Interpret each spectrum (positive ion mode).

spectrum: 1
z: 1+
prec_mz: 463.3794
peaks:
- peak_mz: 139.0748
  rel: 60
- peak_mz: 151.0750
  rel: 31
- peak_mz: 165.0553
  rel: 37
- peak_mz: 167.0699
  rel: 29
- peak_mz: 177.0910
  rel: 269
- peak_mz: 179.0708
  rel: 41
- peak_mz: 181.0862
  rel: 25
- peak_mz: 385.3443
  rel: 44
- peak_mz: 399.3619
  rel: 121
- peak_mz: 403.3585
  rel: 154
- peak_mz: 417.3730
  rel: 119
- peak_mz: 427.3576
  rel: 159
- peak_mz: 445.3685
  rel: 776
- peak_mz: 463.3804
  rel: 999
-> Likely formula C29H50O4 ([M+H]+, ion C29H51O4+). Estimated probability 0.87. Elutes at 3.2 min.
Peak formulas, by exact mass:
  m/z 139.0748 C8H11O2+
  m/z 151.0750 C9H11O2+
  m/z 165.0553 C9H9O3+
  m/z 177.0910 C11H13O2+
  m/z 179.0708 C10H11O3+
  m/z 399.3619 C28H47O+ (loss of CH2O2 + H2O)
  m/z 403.3585 C27H47O2+ (loss of C2H4O2)
  m/z 417.3730 C28H49O2+ (loss of CH2O2)
  m/z 427.3576 C29H47O2+ (loss of 2 H2O)
  m/z 445.3685 C29H49O3+ (loss of H2O)
  m/z 463.3804 C29H51O4+ precursor
Chance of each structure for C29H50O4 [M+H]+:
  CC1=C(C)C(=O)C2(CCC(C)(O)CCCC(C)CCCC(C)CCCC(C)C)OC2(C)C1=O: 0.12
  Alpha-Tocospiro A, CC(=O)C1(O)C(C)=C(C)C(=O)C12CCC(C)(CCCC(C)CCCC(C)CCCC(C)C)O2: 0.11
  CC1=C(CCC(C)(O)CCCC(C)CCCC(C)CCCC(C)C)C(=O)C2(C)OC2(C)C1=O: 0.11
  CC(=O)C12OC(C)(CCCC(C)CCCC(C)CCCC(C)C)CCC1(O)C(=O)C(C)=C2C: 0.05
  CC1=C2CCC(C)(CCCC(C)CCCC(C)CCCC(C)C)OC23OC3(C)C(C)(O)C1=O: 0.03
  not listed: 0.58

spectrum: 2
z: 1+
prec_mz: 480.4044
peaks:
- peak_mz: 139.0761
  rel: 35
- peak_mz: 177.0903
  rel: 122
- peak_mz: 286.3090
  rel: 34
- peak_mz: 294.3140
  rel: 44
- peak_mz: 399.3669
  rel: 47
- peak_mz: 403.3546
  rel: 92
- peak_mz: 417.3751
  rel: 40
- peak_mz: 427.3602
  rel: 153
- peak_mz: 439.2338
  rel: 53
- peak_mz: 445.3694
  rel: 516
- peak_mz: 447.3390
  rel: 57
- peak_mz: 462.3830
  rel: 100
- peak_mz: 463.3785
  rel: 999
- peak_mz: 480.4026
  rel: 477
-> Likely formula C29H50O4 ([M+NH4]+, ion C29H54NO4+). Estimated probability 0.96. Elutes at 3.3 min.
Peak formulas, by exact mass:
  m/z 177.0903 C11H13O2+
  m/z 417.3751 C28H49O2+ (loss of CH5NO2)
  m/z 427.3602 C29H47O2+ (loss of 2 H2O + NH3)
  m/z 445.3694 C29H49O3+ (loss of H2O + NH3)
  m/z 463.3785 C29H51O4+ (loss of NH3)
  m/z 480.4026 C29H54NO4+ precursor
Chance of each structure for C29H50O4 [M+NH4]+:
  CC1=C(CCC(C)(O)CCCC(C)CCCC(C)CCCC(C)C)C(=O)C2(C)OC2(C)C1=O: 0.16
  Alpha-Tocospiro A, CC(=O)C1(O)C(C)=C(C)C(=O)C12CCC(C)(CCCC(C)CCCC(C)CCCC(C)C)O2: 0.15
  CC1=C(C)C(=O)C2(CCC(C)(O)CCCC(C)CCCC(C)CCCC(C)C)OC2(C)C1=O: 0.10
  CC1=C2CCC(C)(CCCC(C)CCCC(C)CCCC(C)C)OC23OC3(C)C(C)(O)C1=O: 0.07
  CC(=O)C12OC(C)(CCCC(C)CCCC(C)CCCC(C)C)CCC1(O)C(=O)C(C)=C2C: 0.05
  not listed: 0.47

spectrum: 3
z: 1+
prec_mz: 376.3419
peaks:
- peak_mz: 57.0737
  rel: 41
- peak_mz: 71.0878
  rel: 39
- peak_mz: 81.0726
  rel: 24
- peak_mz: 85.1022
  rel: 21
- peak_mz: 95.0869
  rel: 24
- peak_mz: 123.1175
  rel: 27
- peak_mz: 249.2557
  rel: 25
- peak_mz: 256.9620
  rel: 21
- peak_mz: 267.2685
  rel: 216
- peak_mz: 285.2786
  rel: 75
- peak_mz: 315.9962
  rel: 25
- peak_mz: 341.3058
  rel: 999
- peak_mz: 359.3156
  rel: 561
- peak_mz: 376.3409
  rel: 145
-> Likely formula C21H42O4 ([M+NH4]+, ion C21H46NO4+). Likely class: Glycerolipids. Estimated probability 1.00. Elutes at 3.6 min.
Peak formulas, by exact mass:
  m/z 267.2685 C18H35O+ (loss of C3H11NO3)
  m/z 285.2786 C18H37O2+ (loss of C3H9NO2)
  m/z 341.3058 C21H41O3+ (loss of H2O + NH3)
  m/z 359.3156 C21H43O4+ (loss of NH3)
  m/z 376.3409 C21H46NO4+ precursor

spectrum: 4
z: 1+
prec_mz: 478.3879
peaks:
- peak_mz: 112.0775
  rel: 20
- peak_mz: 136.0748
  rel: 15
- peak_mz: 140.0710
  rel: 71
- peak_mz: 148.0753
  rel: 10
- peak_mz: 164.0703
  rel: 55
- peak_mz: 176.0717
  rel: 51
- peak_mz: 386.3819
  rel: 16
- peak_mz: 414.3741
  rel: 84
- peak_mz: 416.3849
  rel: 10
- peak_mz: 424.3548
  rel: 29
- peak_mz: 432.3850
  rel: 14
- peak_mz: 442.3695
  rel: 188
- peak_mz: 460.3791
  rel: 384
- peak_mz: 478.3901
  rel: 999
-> Ion formula C29H52NO4+; adduct and structure open. Estimated probability 0.99. Elutes at 3.2 min.
Peak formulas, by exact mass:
  m/z 140.0710 C7H10NO2+
  m/z 164.0703 C9H10NO2+
  m/z 176.0717 C10H10NO2+
  m/z 386.3819 C27H48N+ (loss of C2H4O4)
  m/z 414.3741 C28H48NO+ (loss of CH2O2 + H2O)
  m/z 442.3695 C29H48NO2+ (loss of 2 H2O)
  m/z 460.3791 C29H50NO3+ (loss of H2O)
  m/z 478.3901 C29H52NO4+ precursor

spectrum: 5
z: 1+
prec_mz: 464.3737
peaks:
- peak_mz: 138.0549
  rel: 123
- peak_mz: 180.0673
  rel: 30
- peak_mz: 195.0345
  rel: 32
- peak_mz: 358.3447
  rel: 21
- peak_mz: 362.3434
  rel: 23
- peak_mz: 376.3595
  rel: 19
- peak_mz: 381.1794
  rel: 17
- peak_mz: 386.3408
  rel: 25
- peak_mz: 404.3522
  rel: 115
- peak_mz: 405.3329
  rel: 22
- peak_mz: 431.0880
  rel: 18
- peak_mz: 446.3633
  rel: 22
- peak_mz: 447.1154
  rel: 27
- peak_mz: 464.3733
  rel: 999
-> Ion formula C28H50NO4+; adduct and structure open. Estimated probability 0.95. Elutes at 3.0 min.
Peak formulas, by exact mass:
  m/z 138.0549 C7H8NO2+
  m/z 180.0673 C9H10NO3+
  m/z 362.3434 C24H44NO+ (loss of C4H6O3)
  m/z 376.3595 C25H46NO+ (loss of C3H4O3)
  m/z 386.3408 C26H44NO+ (loss of C2H6O3)
  m/z 404.3522 C26H46NO2+ (loss of C2H4O2)
  m/z 446.3633 C28H48NO3+ (loss of H2O)
  m/z 464.3733 C28H50NO4+ precursor

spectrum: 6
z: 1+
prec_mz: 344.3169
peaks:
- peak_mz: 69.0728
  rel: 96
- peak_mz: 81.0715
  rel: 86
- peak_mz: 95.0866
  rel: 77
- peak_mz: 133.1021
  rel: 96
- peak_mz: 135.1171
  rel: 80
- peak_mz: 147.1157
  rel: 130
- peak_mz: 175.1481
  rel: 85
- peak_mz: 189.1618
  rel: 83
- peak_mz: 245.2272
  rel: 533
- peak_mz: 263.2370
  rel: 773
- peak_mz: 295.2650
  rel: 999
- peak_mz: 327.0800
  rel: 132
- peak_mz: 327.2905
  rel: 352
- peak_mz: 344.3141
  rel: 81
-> Likely formula C20H38O3 ([M+NH4]+, ion C20H42NO3+). Likely class: Fatty Acyls. Estimated probability 0.96. Elutes at 3.2 min.
Peak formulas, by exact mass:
  m/z 95.0866 C7H11+
  m/z 133.1021 C10H13+
  m/z 135.1171 C10H15+
  m/z 175.1481 C13H19+ (loss of C7H23NO3)
  m/z 245.2272 C18H29+ (loss of C2H13NO3)
  m/z 263.2370 C18H31O+ (loss of C2H11NO2)
  m/z 295.2650 C19H35O2+ (loss of CH7NO)
  m/z 327.2905 C20H39O3+ (loss of NH3)
  m/z 344.3141 C20H42NO3+ precursor

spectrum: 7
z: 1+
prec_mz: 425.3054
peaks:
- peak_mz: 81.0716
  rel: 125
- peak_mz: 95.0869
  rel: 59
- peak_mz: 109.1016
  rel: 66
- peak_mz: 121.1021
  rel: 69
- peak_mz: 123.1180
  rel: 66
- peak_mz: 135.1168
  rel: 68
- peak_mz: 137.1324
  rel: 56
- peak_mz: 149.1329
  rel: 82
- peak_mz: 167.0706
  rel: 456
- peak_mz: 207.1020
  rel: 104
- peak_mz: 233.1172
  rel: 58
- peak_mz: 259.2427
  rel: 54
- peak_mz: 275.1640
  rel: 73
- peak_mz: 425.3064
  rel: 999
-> Ion formula C28H41O3+; adduct and structure open. Likely class: Prenol lipids. Estimated probability 1.00. Elutes at 3.8 min.
Peak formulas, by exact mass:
  m/z 95.0869 C7H11+
  m/z 109.1016 C8H13+
  m/z 121.1021 C9H13+
  m/z 123.1180 C9H15+
  m/z 135.1168 C10H15+
  m/z 137.1324 C10H17+
  m/z 149.1329 C11H17+
  m/z 167.0706 C9H11O3+
  m/z 207.1020 C12H15O3+
  m/z 233.1172 C14H17O3+ (loss of C14H24)
  m/z 259.2427 C19H31+ (loss of C9H10O3)
  m/z 275.1640 C17H23O3+ (loss of C11H18)
  m/z 425.3064 C28H41O3+ precursor

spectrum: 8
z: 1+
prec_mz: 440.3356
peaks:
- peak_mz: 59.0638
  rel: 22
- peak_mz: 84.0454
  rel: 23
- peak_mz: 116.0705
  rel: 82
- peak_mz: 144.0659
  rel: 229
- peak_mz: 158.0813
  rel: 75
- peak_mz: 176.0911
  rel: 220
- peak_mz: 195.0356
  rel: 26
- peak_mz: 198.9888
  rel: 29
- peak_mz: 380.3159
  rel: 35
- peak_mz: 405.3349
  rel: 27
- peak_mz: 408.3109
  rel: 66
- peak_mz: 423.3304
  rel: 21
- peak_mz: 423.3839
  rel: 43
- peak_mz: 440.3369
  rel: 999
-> Best formula C25H45NO5 as [M+H]+; not identified further. Elutes at 2.9 min.
Peak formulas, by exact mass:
  m/z 84.0454 C4H6NO+
  m/z 116.0705 C5H10NO2+
  m/z 144.0659 C6H10NO3+
  m/z 158.0813 C7H12NO3+
  m/z 176.0911 C7H14NO4+
  m/z 380.3159 C23H42NO3+ (loss of C2H4O2)
  m/z 408.3109 C24H42NO4+ (loss of CH4O)
  m/z 440.3369 C25H46NO5+ precursor

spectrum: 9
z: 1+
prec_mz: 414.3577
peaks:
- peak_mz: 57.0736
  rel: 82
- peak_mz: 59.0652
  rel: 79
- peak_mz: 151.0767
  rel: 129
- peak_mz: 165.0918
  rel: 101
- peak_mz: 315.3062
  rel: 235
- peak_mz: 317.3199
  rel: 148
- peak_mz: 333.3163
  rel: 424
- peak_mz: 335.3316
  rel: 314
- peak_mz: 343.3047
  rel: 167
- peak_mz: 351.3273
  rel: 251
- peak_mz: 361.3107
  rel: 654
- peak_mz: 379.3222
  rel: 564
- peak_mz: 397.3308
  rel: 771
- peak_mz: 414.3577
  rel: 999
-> Ion formula C24H48NO4+; adduct and structure open. Estimated probability 0.99. Elutes at 3.5 min.
Peak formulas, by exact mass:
  m/z 151.0767 C9H11O2+
  m/z 165.0918 C10H13O2+
  m/z 315.3062 C23H39+ (loss of CH9NO4)
  m/z 317.3199 C23H41+ (loss of CH7NO4)
  m/z 333.3163 C23H41O+ (loss of CH7NO3)
  m/z 335.3316 C23H43O+ (loss of CH5NO3)
  m/z 351.3273 C23H43O2+ (loss of CH5NO2)
  m/z 361.3107 C24H41O2+ (loss of 2 H2O + NH3)
  m/z 379.3222 C24H43O3+ (loss of H2O + NH3)
  m/z 397.3308 C24H45O4+ (loss of NH3)
  m/z 414.3577 C24H48NO4+ precursor

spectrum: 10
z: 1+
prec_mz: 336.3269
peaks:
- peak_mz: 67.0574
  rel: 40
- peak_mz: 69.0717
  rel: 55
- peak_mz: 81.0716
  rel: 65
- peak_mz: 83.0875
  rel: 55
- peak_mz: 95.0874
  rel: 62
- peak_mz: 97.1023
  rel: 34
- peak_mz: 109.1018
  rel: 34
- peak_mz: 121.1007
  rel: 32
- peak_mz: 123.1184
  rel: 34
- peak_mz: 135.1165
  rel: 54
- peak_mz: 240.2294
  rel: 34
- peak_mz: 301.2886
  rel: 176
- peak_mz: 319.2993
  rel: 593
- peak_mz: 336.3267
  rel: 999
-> Ion formula C22H42NO+; adduct and structure open. Estimated probability 0.99. Elutes at 3.7 min.
Peak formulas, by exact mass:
  m/z 97.1023 C7H13+
  m/z 109.1018 C8H13+
  m/z 121.1007 C9H13+
  m/z 123.1184 C9H15+
  m/z 135.1165 C10H15+
  m/z 301.2886 C22H37+ (loss of H2O + NH3)
  m/z 319.2993 C22H39O+ (loss of NH3)
  m/z 336.3267 C22H42NO+ precursor

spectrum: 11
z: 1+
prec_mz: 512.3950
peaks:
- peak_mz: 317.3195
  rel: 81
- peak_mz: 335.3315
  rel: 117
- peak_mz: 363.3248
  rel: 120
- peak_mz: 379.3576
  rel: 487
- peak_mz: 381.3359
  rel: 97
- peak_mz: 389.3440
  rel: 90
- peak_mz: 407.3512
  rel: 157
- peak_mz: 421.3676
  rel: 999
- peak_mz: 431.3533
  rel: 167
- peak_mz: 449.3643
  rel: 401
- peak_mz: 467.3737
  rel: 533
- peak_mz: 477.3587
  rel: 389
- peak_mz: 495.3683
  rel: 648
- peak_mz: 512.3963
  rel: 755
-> Likely formula C29H50O6 ([M+NH4]+, ion C29H54NO6+). Estimated probability 0.88. Elutes at 3.8 min.
Peak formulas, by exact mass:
  m/z 317.3195 C23H41+ (loss of C6H13NO6)
  m/z 335.3315 C23H43O+ (loss of C6H11NO5)
  m/z 363.3248 C24H43O2+ (loss of C5H11NO4)
  m/z 379.3576 C25H47O2+ (loss of C4H7NO4)
  m/z 381.3359 C24H45O3+ (loss of C5H9NO3)
  m/z 389.3440 C26H45O2+ (loss of C3H9NO4)
  m/z 407.3512 C26H47O3+ (loss of C3H7NO3)
  m/z 421.3676 C27H49O3+ (loss of C2H5NO3)
  m/z 431.3533 C28H47O3+ (loss of CH7NO3)
  m/z 449.3643 C28H49O4+ (loss of CH5NO2)
  m/z 467.3737 C28H51O5+ (loss of CH3NO)
  m/z 477.3587 C29H49O5+ (loss of H2O + NH3)
  m/z 495.3683 C29H51O6+ (loss of NH3)
  m/z 512.3963 C29H54NO6+ precursor

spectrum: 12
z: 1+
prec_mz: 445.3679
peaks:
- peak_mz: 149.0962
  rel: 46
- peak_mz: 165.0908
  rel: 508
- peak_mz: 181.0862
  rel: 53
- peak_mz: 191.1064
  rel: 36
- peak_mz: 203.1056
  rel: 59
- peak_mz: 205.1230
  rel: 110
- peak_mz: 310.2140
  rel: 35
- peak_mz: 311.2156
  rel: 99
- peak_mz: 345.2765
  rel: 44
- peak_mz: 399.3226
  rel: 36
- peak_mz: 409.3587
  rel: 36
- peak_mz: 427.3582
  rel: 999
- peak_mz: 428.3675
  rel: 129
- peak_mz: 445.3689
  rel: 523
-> Ion formula C29H49O3+; adduct and structure open. Likely class: Prenol lipids. Estimated probability 1.00. Elutes at 3.0 min.
Peak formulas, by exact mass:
  m/z 149.0962 C10H13O+
  m/z 165.0908 C10H13O2+
  m/z 181.0862 C10H13O3+
  m/z 203.1056 C13H15O2+
  m/z 205.1230 C13H17O2+
  m/z 427.3582 C29H47O2+ (loss of H2O)
  m/z 428.3675 C29H48O2+•
  m/z 445.3689 C29H49O3+ precursor

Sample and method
Source: Homo sapiens
Material: white subcutaneous adipose tissue
Method: QTOF positive mode
Study: Metabolomics Workbench ST000662 - GNPS - Lipidomics of hormone-sensitive lipase variants
